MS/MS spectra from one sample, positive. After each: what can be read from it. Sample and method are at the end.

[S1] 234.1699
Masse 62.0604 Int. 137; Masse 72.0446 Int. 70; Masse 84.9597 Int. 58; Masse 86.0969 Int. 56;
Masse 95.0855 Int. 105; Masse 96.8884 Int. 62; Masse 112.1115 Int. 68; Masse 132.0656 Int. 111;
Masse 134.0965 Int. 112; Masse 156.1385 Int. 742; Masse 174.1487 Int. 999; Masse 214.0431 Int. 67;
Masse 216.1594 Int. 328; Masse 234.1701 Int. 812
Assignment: C11H24NO4+; most likely C11H23NO4 as [M+H]+. No structure assigned. Estimated probability 0.99. RT = 112 s.
Peak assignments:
  62.0604 C2H8NO+
  72.0446 C3H6NO+
  86.0969 C5H12N+
  95.0855 C7H11+
  112.1115 C7H14N+
  132.0656 C5H10NO3+
  134.0965 C9H12N+
  156.1385 C9H18NO+ (C2H6O3 lost)
  174.1487 C9H20NO2+ (C2H4O2 lost)
  216.1594 C11H22NO3+ (H2O lost)
  234.1701 C11H24NO4+ precursor
Possible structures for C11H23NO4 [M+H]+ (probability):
  0.10 CCCCCC(O)C(CC(=O)O)NCCO (in silico)
  0.90 none of these

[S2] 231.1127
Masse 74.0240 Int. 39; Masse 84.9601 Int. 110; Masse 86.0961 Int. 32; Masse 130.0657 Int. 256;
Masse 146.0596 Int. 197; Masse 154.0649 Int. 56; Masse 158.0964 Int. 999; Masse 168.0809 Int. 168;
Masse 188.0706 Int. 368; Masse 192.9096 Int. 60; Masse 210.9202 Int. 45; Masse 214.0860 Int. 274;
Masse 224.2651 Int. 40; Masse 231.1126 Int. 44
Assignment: Neutral formula C13H14N2O2 ([M+H]+); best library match Tetrahydroharman-3-carboxylic acid, SMILES CC1NC(C(=O)O)Cc2c1[nH]c1ccccc21. Regioisomers cannot be ruled out by MS2. (Alkaloids and derivatives > Harmala alkaloids). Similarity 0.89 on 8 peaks. RT = 113 s.
Peak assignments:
  74.0240 C2H4NO2+
  130.0657 C9H8N+ indolylmethyl (quinolinium)
  146.0596 C9H8NO+ (C4H7NO lost)
  154.0649 C11H8N+ (C2H7NO2 lost)
  158.0964 C11H12N+ (C2H3NO2 lost)
  168.0809 C12H10N+ (CH5NO2 lost)
  188.0706 C11H10NO2+ (C2H5N lost)
  214.0860 C13H12NO2+ (NH3 lost)
  231.1126 C13H15N2O2+ precursor

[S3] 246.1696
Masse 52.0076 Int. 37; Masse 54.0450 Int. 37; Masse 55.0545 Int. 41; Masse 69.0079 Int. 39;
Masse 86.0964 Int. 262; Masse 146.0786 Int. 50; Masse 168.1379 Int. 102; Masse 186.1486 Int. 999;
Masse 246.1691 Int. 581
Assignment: Ion formula C12H24NO4+; adduct and structure open. Class: Carboxylic acids and derivatives. Estimated probability 1.00. RT = 118 s.
Peak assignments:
  55.0545 C4H7+
  86.0964 C5H12N+
  168.1379 C10H18NO+ (C2H6O3 lost)
  186.1486 C10H20NO2+ (C2H4O2 lost)
  246.1691 C12H24NO4+ precursor

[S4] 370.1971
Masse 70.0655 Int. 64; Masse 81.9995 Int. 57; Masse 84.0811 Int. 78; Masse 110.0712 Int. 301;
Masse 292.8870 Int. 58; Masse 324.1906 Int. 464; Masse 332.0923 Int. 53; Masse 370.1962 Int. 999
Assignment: C17H28N3O6+; most likely C17H27N3O6 as [M+H]+. No structure assigned. Class: Carboxylic acids and derivatives. Estimated probability 0.85. RT = 125 s.
Peak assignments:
  70.0655 C4H8N+
  84.0811 C5H10N+
  110.0712 C5H8N3+
  324.1906 C16H26N3O4+ (CH2O2 lost)
  370.1962 C17H28N3O6+ precursor
Possible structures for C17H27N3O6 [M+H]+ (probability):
  0.09 O=C(O)CCCCCCCCC(O)C(=O)NC(Cc1cnc[nH]1)C(=O)O (in silico)
  0.05 O=C(O)CCCCCCCC(O)CC(=O)NC(Cc1cnc[nH]1)C(=O)O (in silico)
  0.86 none of these

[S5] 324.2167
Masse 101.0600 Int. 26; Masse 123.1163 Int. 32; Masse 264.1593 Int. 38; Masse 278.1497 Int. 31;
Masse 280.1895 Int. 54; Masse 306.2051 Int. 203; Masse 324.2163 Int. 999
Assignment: Ion formula C18H30NO4+; adduct and structure open. Estimated probability 0.99. RT = 126 s.
Peak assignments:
  101.0600 C5H9O2+
  123.1163 C9H15+
  264.1593 C15H22NO3+ (C3H8O lost)
  280.1895 C16H26NO3+ (C2H4O lost)
  306.2051 C18H28NO3+ (H2O lost)
  324.2163 C18H30NO4+ precursor
Possible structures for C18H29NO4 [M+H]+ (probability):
  0.11 Cicloprolol, CC(C)NCC(O)COc1ccc(OCCOCC2CC2)cc1
  0.89 none of these

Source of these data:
Source: Mus musculus
MS platform: Q Exactive
Study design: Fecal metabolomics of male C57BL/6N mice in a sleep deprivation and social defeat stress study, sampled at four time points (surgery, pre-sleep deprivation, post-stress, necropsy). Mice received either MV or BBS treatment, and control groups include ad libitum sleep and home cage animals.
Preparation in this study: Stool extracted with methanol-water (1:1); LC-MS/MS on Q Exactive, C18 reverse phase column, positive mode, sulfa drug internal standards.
Run details: method: C18 reverse phase, positive mode, Q Exactive; strain: C57BL/6N; latitude and longitude as deposited: 42.06 N, 87.67 W; treatment: BBS (control); extract: methanol-water (1:1); time: surgery; material: stool; sleep: ad libitum
Title: ONR Primary - Stool
